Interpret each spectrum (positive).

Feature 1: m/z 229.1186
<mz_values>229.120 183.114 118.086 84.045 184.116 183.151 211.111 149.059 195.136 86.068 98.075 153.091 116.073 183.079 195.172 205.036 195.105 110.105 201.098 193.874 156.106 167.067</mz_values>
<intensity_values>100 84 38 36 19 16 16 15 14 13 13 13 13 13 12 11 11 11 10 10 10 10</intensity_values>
<label>"C10H17N2O4+ precursor" "C9H15N2O2+ loss of CH2O2" "C5H12NO2+ loss of C5H5NO2" "C4H6NO+ loss of C6H11NO3" "" "" "" "C9H9O2+ loss of CH8N2O2" "" "" "" "C9H13O2+ loss of CH4N2O2" "" "" "" "" "" "" "" "" "" ""</label>
Identity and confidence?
Ion C10H17N2O4+, likely [M+H]+ of C10H16N2O4; structure open. Class: Carboxylic acids and derivatives. (p = 0.92). tR 107 s.
Candidates for C10H16N2O4 [M+H]+, with the chance of each: Pyroglutamylvaline, CC(C)C(NC(=O)C1CCC(=O)N1)C(=O)O (0.40) | other (0.60)

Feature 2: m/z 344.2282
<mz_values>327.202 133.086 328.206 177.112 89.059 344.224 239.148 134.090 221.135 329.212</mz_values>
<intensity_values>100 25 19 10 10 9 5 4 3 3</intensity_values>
<label>"C14H31O8+ loss of NH3" "C6H13O3+" "" "C8H17O4+ loss of C6H17NO4" "C4H9O2+" "C14H34NO8+ precursor" "C10H23O6+ loss of C4H11NO2" "" "" ""</label>
Best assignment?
C14H30O8, seen as [M+NH4]+; assigned to heptaethylene glycol, OCCOCCOCCOCCOCCOCCOCCO. Class: Organooxygen compounds. (p = 0.92). tR 143 s.
Candidates for C14H30O8 [M+NH4]+, with the chance of each: heptaethylene glycol, OCCOCCOCCOCCOCCOCCOCCO (0.92) | other (0.08)

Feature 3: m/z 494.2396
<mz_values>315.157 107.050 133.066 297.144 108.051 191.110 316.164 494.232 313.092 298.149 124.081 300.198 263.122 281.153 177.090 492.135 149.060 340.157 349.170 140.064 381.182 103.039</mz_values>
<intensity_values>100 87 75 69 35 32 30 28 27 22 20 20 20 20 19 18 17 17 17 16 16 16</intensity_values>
<label>"C19H23O4+ loss of C6H13NO5" "C7H7O+" "" "" "" "" "" "C25H36NO9+ precursor" "C14H17O8+ loss of C11H19NO" "" "" "C19H26NO2+ loss of C6H10O7" "" "C19H21O2+" "C11H13O2+" "" "C9H9O2+" "C13H26NO9+ loss of C12H10" "" "" "" "C4H7O3+"</label>
Annotation?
Ion formula C25H36NO9+; adduct and structure open. (p = 0.97). tR 198 s.

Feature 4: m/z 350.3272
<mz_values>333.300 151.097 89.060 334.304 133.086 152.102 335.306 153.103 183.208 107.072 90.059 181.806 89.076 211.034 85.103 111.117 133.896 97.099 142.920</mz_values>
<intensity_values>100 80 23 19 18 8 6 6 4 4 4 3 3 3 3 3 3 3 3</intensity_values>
<label>"C19H41O4+ loss of NH3" "C6H15O4+ loss of C13H29N" "" "" "" "" "" "" "" "" "" "" "" "" "" "" "" "" ""</label>
Which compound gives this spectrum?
Ion C19H44NO4+, likely [M+NH4]+ of C19H40O4; structure open. Class: Organooxygen compounds. (p = 0.93). tR 437 s.
Candidates for C19H40O4 [M+NH4]+, with the chance of each: 2-[2-(2-tridecoxyethoxy)ethoxy]ethanol, CCCCCCCCCCCCCOCCOCCOCCO (0.50) | other (0.50)

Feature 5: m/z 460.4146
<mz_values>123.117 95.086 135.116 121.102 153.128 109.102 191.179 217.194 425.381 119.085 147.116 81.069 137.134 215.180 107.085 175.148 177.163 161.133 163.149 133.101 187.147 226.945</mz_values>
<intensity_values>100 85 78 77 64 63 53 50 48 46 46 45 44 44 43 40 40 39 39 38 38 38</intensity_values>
<label>"C9H15+" "C7H11+" "C10H15+" "C9H13+" "C10H17O+" "C8H13+" "C14H23+" "C16H25+" "C30H49O+ loss of H2O + NH3" "C9H11+" "C11H15+" "C6H9+" "" "C16H23+" "C8H11+" "C13H19+" "C13H21+" "C12H17+" "C12H19+" "C10H13+" "C14H19+" ""</label>
Annotation?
Ion formula C30H54NO2+; adduct and structure open. (p = 1.00). tR 542 s.

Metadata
Source: Homo sapiens
Instrument: maXis
Time: week 9
Clinical group: healthy
Method: C18 positive ESI, maXis Q-TOF
Treatment: personal products resumed
Material: skin swab, Arm
Project: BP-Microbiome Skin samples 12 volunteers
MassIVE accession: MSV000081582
